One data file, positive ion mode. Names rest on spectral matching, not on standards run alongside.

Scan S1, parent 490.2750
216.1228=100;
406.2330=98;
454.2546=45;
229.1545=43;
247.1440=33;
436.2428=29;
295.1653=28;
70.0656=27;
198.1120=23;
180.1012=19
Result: Ion C22H40N3O9+, likely [M+H]+ of C22H39N3O9; structure open. Retention 437 s.
Possible structures for C22H39N3O9 [M+H]+ (probability): CC(C)CC(NC(=O)C1CCCN1C(=O)C(NCC(=O)C(O)C(O)C(O)CO)C(C)C)C(=O)O (in silico): 0.06 | CCC(C)C(NC(=O)C1CCCN1C(=O)C(NCC(=O)C(O)C(O)C(O)CO)C(C)C)C(=O)O (in silico): 0.05 | something else: 0.89
Assigned peaks: 70.0656 C4H8N+ | 180.1012 C10H14NO2+ | 198.1120 C10H16NO3+ | 216.1228 C10H18NO4+ | 229.1545 C11H21N2O3+ | 247.1440 C14H19N2O2+ | 295.1653 C15H23N2O4+ loss of C7H17NO5 | 406.2330 C21H32N3O5+ loss of CH8O4 | 436.2428 C22H34N3O6+ loss of 3 H2O | 454.2546 C22H36N3O7+ loss of 2 H2O

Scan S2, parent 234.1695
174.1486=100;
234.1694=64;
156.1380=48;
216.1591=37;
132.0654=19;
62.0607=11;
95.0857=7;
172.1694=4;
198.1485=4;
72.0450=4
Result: Ion C11H24NO4+, likely [M+H]+ of C11H23NO4; structure open. Retention 455 s.
Possible structures for C11H23NO4 [M+H]+ (probability): CCCCCC(O)C(CC(=O)O)NCCO (in silico): 0.10 | something else: 0.90
Assigned peaks: 62.0607 C2H8NO+ loss of C9H16O3 | 95.0857 C7H11+ loss of C4H13NO4 | 132.0654 C5H10NO3+ loss of C6H14O | 156.1380 C9H18NO+ loss of C2H6O3 | 172.1694 C10H22NO+ loss of CH2O3 | 174.1486 C9H20NO2+ loss of C2H4O2 | 216.1591 C11H22NO3+ loss of H2O | 234.1694 C11H24NO4+ precursor

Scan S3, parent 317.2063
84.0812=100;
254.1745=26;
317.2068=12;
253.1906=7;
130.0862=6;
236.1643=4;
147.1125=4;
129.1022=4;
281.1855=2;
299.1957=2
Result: Ion C15H29N2O5+, likely [M+H]+ of C15H28N2O5; structure open. Retention 451 s.
Possible structures for C15H28N2O5 [M+H]+ (probability): 9-[[(5S)-5-amino-5-carboxypentyl]amino]-9-oxononanoic acid, NC(CCCCNC(=O)CCCCCCCC(=O)O)C(=O)O: 0.34 | 9-[[(1S)-5-amino-1-carboxypentyl]amino]-9-oxononanoic acid, NCCCCC(NC(=O)CCCCCCCC(=O)O)C(=O)O (in silico): 0.13 | something else: 0.53
Assigned peaks: 84.0812 C5H10N+ | 129.1022 C6H13N2O+ loss of C9H16O4 | 130.0862 C6H12NO2+ loss of C9H17NO3 | 147.1125 C6H15N2O2+ loss of C9H14O3 | 236.1643 C14H22NO2+ loss of CH7NO3 | 253.1906 C14H25N2O2+ loss of CH2O2 + H2O | 254.1745 C14H24NO3+ loss of CH5NO2 | 317.2068 C15H29N2O5+ precursor

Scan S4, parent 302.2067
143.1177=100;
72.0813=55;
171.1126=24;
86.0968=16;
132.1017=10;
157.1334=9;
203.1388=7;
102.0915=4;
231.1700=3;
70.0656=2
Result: Ion C14H28N3O4+, likely [M+H]+ of C14H27N3O4; structure open. Retention 450 s.
Possible structures for C14H27N3O4 [M+H]+ (probability): Ala-Val-Ile, CCC(C)C(NC(=O)C(NC(=O)C(C)N)C(C)C)C(=O)O: 0.18 | Ala-Val-Leu, CC(C)CC(NC(=O)C(NC(=O)C(C)N)C(C)C)C(=O)O: 0.12 | something else: 0.70
Assigned peaks: 72.0813 C4H10N+ | 86.0968 C5H12N+ | 132.1017 C6H14NO2+ loss of C8H14N2O2 | 143.1177 C7H15N2O+ loss of C7H13NO3 | 157.1334 C8H17N2O+ loss of C6H11NO3 | 171.1126 C8H15N2O2+ loss of C6H13NO2 | 203.1388 C9H19N2O3+ loss of C5H9NO

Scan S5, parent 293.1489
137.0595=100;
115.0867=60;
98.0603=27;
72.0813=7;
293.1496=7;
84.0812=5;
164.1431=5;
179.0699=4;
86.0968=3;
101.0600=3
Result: The ion is C15H21N2O4+. Retention 456 s.
Assigned peaks: 72.0813 C4H10N+ | 84.0812 C5H10N+ | 98.0603 C5H8NO+ loss of C10H13NO3 | 115.0867 C5H11N2O+ loss of C10H10O3 | 137.0595 C8H9O2+ loss of C7H12N2O2 | 164.1431 C11H18N+ loss of C4H3NO4 | 293.1496 C15H21N2O4+ precursor

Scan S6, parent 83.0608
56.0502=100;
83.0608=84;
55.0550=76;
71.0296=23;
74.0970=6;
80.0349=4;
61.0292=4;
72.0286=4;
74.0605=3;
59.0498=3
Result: Unknown. Retention 437 s.

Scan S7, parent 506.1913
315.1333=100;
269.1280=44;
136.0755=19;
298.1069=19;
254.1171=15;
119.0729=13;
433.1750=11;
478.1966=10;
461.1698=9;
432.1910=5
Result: Ion C27H28N3O7+, likely [M+H]+ of C27H27N3O7; structure open. Retention 453 s.
Possible structures for C27H27N3O7 [M+H]+ (probability): NC1Cc2ccc(O)c(c2)Oc2ccc(cc2)CC(C(=O)O)NC(=O)C(Cc2ccc(O)cc2)NC1=O (in silico): 0.14 | NC1Cc2ccc(cc2)Oc2cc(ccc2O)CC(C(=O)O)N=C(O)C(Cc2ccc(O)cc2)N=C1O (in silico): 0.03 | something else: 0.83
Assigned peaks: 119.0729 C8H9N+• | 136.0755 C8H10NO+ | 254.1171 C16H16NO2+ | 269.1280 C16H17N2O2+ | 298.1069 C17H16NO4+ | 315.1333 C17H19N2O4+ loss of C10H9NO3 | 432.1910 C25H26N3O4+ loss of C2H2O3 | 433.1750 C25H25N2O5+ loss of C2H3NO2 | 461.1698 C26H25N2O6+ loss of CH3NO | 478.1966 C26H28N3O6+ loss of CO

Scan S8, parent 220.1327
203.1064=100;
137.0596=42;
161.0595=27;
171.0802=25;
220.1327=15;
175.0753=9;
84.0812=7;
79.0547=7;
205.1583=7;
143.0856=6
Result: The ion is C13H18NO2+. Retention 441 s.
Assigned peaks: 79.0547 C6H7+ loss of C7H11NO2 | 84.0812 C5H10N+ loss of C8H8O2 | 137.0596 C8H9O2+ loss of C5H9N | 143.0856 C11H11+ loss of C2H7NO2 | 161.0595 C10H9O2+ loss of C3H9N | 171.0802 C12H11O+ loss of CH7NO | 175.0753 C11H11O2+ loss of C2H7N | 203.1064 C13H15O2+ loss of NH3 | 220.1327 C13H18NO2+ precursor

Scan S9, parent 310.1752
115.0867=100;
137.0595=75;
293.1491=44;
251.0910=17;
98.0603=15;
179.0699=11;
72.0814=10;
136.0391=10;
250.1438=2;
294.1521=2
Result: Ion C15H24N3O4+, likely [M+H]+ of C15H23N3O4; structure open. Retention 456 s.
Possible structures for C15H23N3O4 [M+H]+ (probability): COc1cc(CCC(=O)NCCCCNC(N)=O)ccc1O (in silico): 0.12 | something else: 0.88
Assigned peaks: 72.0814 C4H10N+ | 98.0603 C5H8NO+ | 115.0867 C5H11N2O+ loss of C10H13NO3 | 136.0391 C7H6NO2+ loss of C8H18N2O2 | 137.0595 C8H9O2+ loss of C7H15N3O2 | 179.0699 C10H11O3+ loss of C5H13N3O | 293.1491 C15H21N2O4+ loss of NH3

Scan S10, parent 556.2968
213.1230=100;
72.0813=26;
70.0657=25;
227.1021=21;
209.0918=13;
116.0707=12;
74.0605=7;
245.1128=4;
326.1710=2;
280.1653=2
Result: The ion is C25H42N5O9+. Retention 454 s.
Assigned peaks: 70.0657 C4H8N+ | 72.0813 C4H10N+ | 74.0605 C3H8NO+ | 116.0707 C5H10NO2+ | 209.0918 C10H13N2O3+ | 213.1230 C10H17N2O3+ | 227.1021 C10H15N2O4+ | 245.1128 C10H17N2O5+

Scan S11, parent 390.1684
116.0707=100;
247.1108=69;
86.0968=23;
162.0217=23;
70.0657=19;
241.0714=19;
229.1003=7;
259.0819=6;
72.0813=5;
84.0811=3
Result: Ion C16H28N3O6S+, likely [M+H]+ of C16H27N3O6S; structure open. Retention 440 s.
Assigned peaks: 70.0657 C4H8N+ | 72.0813 C4H10N+ | 86.0968 C5H12N+ | 116.0707 C5H10NO2+ | 162.0217 C5H8NO3S+ | 229.1003 C10H17N2O2S+ loss of C6H11NO4 | 241.0714 C11H13O6+ loss of C5H15N3S | 247.1108 C10H19N2O3S+ loss of C6H9NO3

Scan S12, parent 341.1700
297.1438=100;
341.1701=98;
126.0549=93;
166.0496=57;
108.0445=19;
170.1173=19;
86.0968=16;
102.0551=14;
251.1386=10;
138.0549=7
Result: The ion is C16H25N2O6+. Retention 442 s.
Assigned peaks: 86.0968 C5H12N+ | 102.0551 C4H8NO2+ | 108.0445 C6H6NO+ | 126.0549 C6H8NO2+ | 138.0549 C7H8NO2+ | 166.0496 C8H8NO3+ loss of C8H17NO3 | 170.1173 C9H16NO2+ loss of C7H9NO4 | 251.1386 C13H19N2O3+ loss of C3H6O3 | 297.1438 C14H21N2O5+ loss of C2H4O | 341.1701 C16H25N2O6+ precursor

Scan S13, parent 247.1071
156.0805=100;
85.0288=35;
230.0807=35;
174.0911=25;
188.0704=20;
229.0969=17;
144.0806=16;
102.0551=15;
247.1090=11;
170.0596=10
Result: The ion is C13H15N2O3+. Possibly formed in the source. Retention 441 s.
Assigned peaks: 85.0288 C4H5O2+ loss of C9H10N2O | 102.0551 C4H8NO2+ loss of C9H7NO | 144.0806 C10H10N+ loss of C3H5NO3 | 156.0805 C11H10N+ loss of C2H5NO3 | 170.0596 C11H8NO+ loss of C2H7NO2 | 174.0911 C11H12NO+ loss of C2H3NO2 | 188.0704 C11H10NO2+ loss of C2H5NO | 229.0969 C13H13N2O2+ loss of H2O | 230.0807 C13H12NO3+ loss of NH3 | 247.1090 C13H15N2O3+ precursor

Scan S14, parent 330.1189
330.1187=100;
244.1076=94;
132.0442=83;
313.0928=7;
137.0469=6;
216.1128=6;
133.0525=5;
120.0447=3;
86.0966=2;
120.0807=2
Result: Level 4: C15H15N5O4 | [M+H]+. Retention 437 s.
Assigned peaks: 132.0442 C8H6NO+ loss of C7H10N4O3 | 216.1128 C12H14N3O+ loss of C3H2N2O3 | 244.1076 C13H14N3O2+ loss of C2H2N2O2 | 313.0928 C15H13N4O4+ loss of NH3 | 330.1187 C15H16N5O4+ precursor

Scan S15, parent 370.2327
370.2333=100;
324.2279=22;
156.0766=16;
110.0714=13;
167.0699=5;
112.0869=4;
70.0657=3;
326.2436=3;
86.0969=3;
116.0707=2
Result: Best ion formula, uncertain: C18H32N3O5+. Retention 452 s.
Assigned peaks: 70.0657 C4H8N+ | 86.0969 C5H12N+ | 110.0714 C5H8N3+ | 112.0869 C5H10N3+ | 116.0707 C5H10NO2+ | 156.0766 C6H10N3O2+ | 167.0699 C9H11O3+ | 324.2279 C17H30N3O3+ loss of CH2O2 | 326.2436 C17H32N3O3+ loss of CO2 | 370.2333 C18H32N3O5+ precursor

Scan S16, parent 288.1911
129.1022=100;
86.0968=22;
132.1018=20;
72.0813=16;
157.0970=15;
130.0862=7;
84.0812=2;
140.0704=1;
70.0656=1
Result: Ion C13H26N3O4+, likely [M+H]+ of C13H25N3O4; structure open. Retention 438 s.
Possible structures for C13H25N3O4 [M+H]+ (probability): Gly-Val-Leu, CC(C)CC(NC(=O)C(NC(=O)CN)C(C)C)C(=O)O: 0.32 | Gly-Val-Ile, CCC(C)C(NC(=O)C(NC(=O)CN)C(C)C)C(=O)O: 0.07 | something else: 0.61
Assigned peaks: 72.0813 C4H10N+ | 86.0968 C5H12N+ | 129.1022 C6H13N2O+ loss of C7H13NO3 | 130.0862 C6H12NO2+ loss of C7H14N2O2 | 132.1018 C6H14NO2+ loss of C7H12N2O2 | 157.0970 C7H13N2O2+ loss of C6H13NO2

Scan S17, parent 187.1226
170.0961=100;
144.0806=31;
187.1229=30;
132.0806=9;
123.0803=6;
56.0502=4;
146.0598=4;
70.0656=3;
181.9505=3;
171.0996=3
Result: Ion C12H15N2+, likely [M+H]+ of C12H14N2; structure open. Retention 453 s.
Assigned peaks: 56.0502 C3H6N+ loss of C9H9N | 132.0806 C9H10N+ loss of C3H5N | 144.0806 C10H10N+ loss of C2H5N | 170.0961 C12H12N+ loss of NH3 | 187.1229 C12H15N2+ precursor

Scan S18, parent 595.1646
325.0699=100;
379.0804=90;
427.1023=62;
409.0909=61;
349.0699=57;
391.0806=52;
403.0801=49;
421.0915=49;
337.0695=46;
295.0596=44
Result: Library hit: Vicenin 2; C27H30O15; [M+H]+; O=c1cc(-c2ccc(O)cc2)oc2c(C3OC(CO)C(O)C(O)C3O)c(O)c(C3OC(CO)C(O)C(O)C3O)c(O)c12. Retention 444 s.
Assigned peaks: 295.0596 C17H11O5+ | 325.0699 C18H13O6+ | 337.0695 C19H13O6+ | 427.1023 C22H19O9+ loss of C5H12O6

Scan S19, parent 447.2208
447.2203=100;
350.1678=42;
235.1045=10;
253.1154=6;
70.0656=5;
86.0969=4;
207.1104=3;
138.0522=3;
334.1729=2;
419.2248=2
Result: Ion C20H32N4NaO6+, likely [M+Na]+ of C20H32N4O6; structure open. Likely class: Polypeptides. Retention 443 s.
Assigned peaks: 70.0656 C4H8N+ | 86.0969 C5H12N+ | 138.0522 C5H9NNaO2+ | 207.1104 C9H16N2NaO2+ | 253.1154 C10H18N2NaO4+ loss of C10H14N2O2 | 334.1729 C15H25N3NaO4+ loss of C5H7NO2 | 350.1678 C15H25N3NaO5+ loss of C5H7NO | 447.2203 C20H32N4NaO6+ precursor

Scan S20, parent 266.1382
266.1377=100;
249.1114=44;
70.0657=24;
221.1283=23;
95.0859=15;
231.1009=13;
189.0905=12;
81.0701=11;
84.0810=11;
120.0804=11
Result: The ion is C14H20NO4+. Retention 437 s.
Assigned peaks: 70.0657 C4H8N+ loss of C10H12O4 | 81.0701 C6H9+ loss of C8H11NO4 | 84.0810 C5H10N+ loss of C9H10O4 | 95.0859 C7H11+ loss of C7H9NO4 | 120.0804 C8H10N+ loss of C6H10O4 | 189.0905 C12H13O2+ loss of C2H7NO2 | 231.1009 C14H15O3+ loss of H2O + NH3 | 249.1114 C14H17O4+ loss of NH3 | 266.1377 C14H20NO4+ precursor

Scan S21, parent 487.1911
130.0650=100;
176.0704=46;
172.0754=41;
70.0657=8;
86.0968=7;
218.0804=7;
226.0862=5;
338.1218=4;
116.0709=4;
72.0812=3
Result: Ion C21H31N2O11+, likely [M+NH4]+ of C21H27NO11; structure open. Retention 450 s.
Assigned peaks: 70.0657 C4H8N+ | 86.0968 C5H12N+ | 130.0650 C9H8N+ | 172.0754 C11H10NO+ | 176.0704 C10H10NO2+ | 218.0804 C12H12NO3+ | 226.0862 C14H12NO2+

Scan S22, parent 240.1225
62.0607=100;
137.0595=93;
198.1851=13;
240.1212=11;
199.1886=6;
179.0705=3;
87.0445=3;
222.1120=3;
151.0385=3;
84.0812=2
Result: Ion C12H18NO4+, likely [M+H]+ of C12H17NO4; structure open. Likely class: Phenols. Retention 438 s.
Possible structures for C12H17NO4 [M+H]+ (probability): COc1cc(CCC(=O)NCCO)ccc1O (in silico): 0.17 | COc1cc(CCC(=O)OCCN)ccc1O (in silico): 0.05 | something else: 0.78
Assigned peaks: 62.0607 C2H8NO+ loss of C10H10O3 | 137.0595 C8H9O2+ loss of C4H9NO2 | 240.1212 C12H18NO4+ precursor

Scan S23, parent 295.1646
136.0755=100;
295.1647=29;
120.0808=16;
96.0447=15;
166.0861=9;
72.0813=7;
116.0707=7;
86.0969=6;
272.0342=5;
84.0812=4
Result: C15H22N2O4, [M+H]+: H-Tyr-Leu-OH or an isomer (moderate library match). CC(C)CC(NC(=O)C(N)Cc1ccc(O)cc1)C(=O)O. Retention 438 s.
Assigned peaks: 72.0813 C4H10N+ | 84.0812 C5H10N+ | 86.0969 C5H12N+ | 120.0808 C8H10N+ loss of C7H13NO4 | 136.0755 C8H10NO+ loss of C7H13NO3 | 166.0861 C9H12NO2+ loss of C6H11NO2 | 295.1647 C15H23N2O4+ precursor

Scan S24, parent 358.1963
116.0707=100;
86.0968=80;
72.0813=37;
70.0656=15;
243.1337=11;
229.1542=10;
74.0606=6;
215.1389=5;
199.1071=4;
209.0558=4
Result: Ion C16H28N3O6+, likely [M+H]+ of C16H27N3O6; structure open. Likely class: Carboxylic acids and derivatives. Retention 451 s.
Possible structures for C16H27N3O6 [M+H]+ (probability): CCC(C)C(NC(=O)C(CO)NC(C)=O)C(=O)N1CCCC1C(=O)O (in silico): 0.12 | something else: 0.88
Assigned peaks: 70.0656 C4H8N+ | 72.0813 C4H10N+ | 74.0606 C3H8NO+ | 86.0968 C5H12N+ | 116.0707 C5H10NO2+ | 199.1071 C9H15N2O3+ loss of C7H13NO3 | 215.1389 C10H19N2O3+ loss of C6H9NO3 | 229.1542 C11H21N2O3+ loss of C5H7NO3 | 243.1337 C11H19N2O4+ loss of C5H9NO2

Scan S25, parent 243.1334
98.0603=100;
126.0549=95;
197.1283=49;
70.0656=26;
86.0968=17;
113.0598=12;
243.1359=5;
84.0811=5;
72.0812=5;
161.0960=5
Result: Ion C11H19N2O4+, likely [M+H]+ of C11H18N2O4; structure open. Likely class: Carboxylic acids and derivatives. Retention 443 s.
Possible structures for C11H18N2O4 [M+H]+ (probability): CC(C)C(NC(=O)CN1CCCC1=O)C(=O)O: 0.08 | CC(C)C(NC(=O)C1CCCN1C=O)C(=O)O (in silico): 0.05 | something else: 0.87
Assigned peaks: 70.0656 C4H8N+ loss of C7H11NO4 | 72.0812 C4H10N+ loss of C7H9NO4 | 84.0811 C5H10N+ loss of C6H9NO4 | 86.0968 C5H12N+ loss of C6H7NO4 | 98.0603 C5H8NO+ loss of C6H11NO3 | 113.0598 C6H9O2+ loss of C5H10N2O2 | 126.0549 C6H8NO2+ loss of C5H11NO2 | 197.1283 C10H17N2O2+ loss of CH2O2 | 243.1359 C11H19N2O4+ precursor

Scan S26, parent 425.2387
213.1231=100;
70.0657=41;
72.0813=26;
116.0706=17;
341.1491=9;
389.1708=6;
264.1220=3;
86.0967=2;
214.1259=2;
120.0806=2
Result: The ion is C20H33N4O6+. Retention 442 s.
Assigned peaks: 70.0657 C4H8N+ | 72.0813 C4H10N+ | 116.0706 C5H10NO2+ | 213.1231 C10H17N2O3+

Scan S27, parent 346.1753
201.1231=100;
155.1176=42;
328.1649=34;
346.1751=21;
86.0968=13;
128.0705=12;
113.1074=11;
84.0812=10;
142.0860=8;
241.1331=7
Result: Best ion formula, uncertain: C18H24N3O4+. Retention 451 s.
Possible structures for C18H23N3O4 [M+H]+ (probability): CC(=O)NC(CCCCNCC(=O)c1c[nH]c2ccccc12)C(=O)O (in silico): 0.16 | something else: 0.84
Assigned peaks: 84.0812 C5H10N+ | 86.0968 C5H12N+ | 113.1074 C6H13N2+ | 128.0705 C6H10NO2+ | 142.0860 C7H12NO2+ | 155.1176 C8H15N2O+ loss of C10H9NO3 | 201.1231 C9H17N2O3+ loss of C9H7NO | 241.1331 C15H17N2O+ loss of C3H7NO3 | 328.1649 C18H22N3O3+ loss of H2O | 346.1751 C18H24N3O4+ precursor

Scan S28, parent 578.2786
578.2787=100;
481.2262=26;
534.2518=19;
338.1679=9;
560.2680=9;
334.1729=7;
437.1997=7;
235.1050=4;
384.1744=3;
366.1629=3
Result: Ion C25H41N5NaO9+, likely [M+Na]+ of C25H41N5O9; structure open. Retention 456 s.
Assigned peaks: 235.1050 C10H16N2NaO3+ | 366.1629 C15H25N3NaO6+ | 384.1744 C15H27N3NaO7+ loss of C10H14N2O2 | 437.1997 C18H30N4NaO7+ loss of C7H11NO2 | 481.2262 C20H34N4NaO8+ loss of C5H7NO | 534.2518 C23H37N5NaO8+ loss of C2H4O | 560.2680 C25H39N5NaO8+ loss of H2O | 578.2787 C25H41N5NaO9+ precursor

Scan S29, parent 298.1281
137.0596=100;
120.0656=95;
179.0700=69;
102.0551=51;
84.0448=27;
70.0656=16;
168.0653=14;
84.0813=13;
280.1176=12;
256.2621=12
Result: Ion C14H20NO6+, likely [M+H]+ of C14H19NO6; structure open. Retention 443 s.
Possible structures for C14H19NO6 [M+H]+ (probability): COc1cc(CCC(=O)NC(C(=O)O)C(C)O)ccc1O (in silico): 0.14 | COc1ccc(CCC(=O)NC(C(=O)O)C(C)O)cc1O (in silico): 0.03 | something else: 0.83
Assigned peaks: 70.0656 C4H8N+ | 84.0448 C4H6NO+ | 84.0813 C5H10N+ | 102.0551 C4H8NO2+ loss of C10H12O4 | 120.0656 C4H10NO3+ loss of C10H10O3 | 137.0596 C8H9O2+ loss of C6H11NO4 | 168.0653 C8H10NO3+ loss of C6H10O3 | 179.0700 C10H11O3+ loss of C4H9NO3 | 280.1176 C14H18NO5+ loss of H2O

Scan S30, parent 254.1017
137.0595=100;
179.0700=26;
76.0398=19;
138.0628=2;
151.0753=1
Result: Ion C12H16NO5+, likely [M+H]+ of C12H15NO5; structure open. Retention 453 s.
Possible structures for C12H15NO5 [M+H]+ (probability): 2-[3-(4-hydroxy-3-methoxyphenyl)propanoylamino]acetic acid, COc1cc(CCC(=O)NCC(=O)O)ccc1O (in silico): 0.15 | something else: 0.85
Assigned peaks: 76.0398 C2H6NO2+ loss of C10H10O3 | 137.0595 C8H9O2+ loss of C4H7NO3 | 179.0700 C10H11O3+ loss of C2H5NO2

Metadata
Organism or sample type: Mus musculus
Study design: Study of the effect of hyperoside (hyperin) on lipid metabolism in high-fat diet fed mice, using a multi-omics strategy including metabolomics, transcriptomics and gut flora analysis.
Treatment: high-fat diet
Project: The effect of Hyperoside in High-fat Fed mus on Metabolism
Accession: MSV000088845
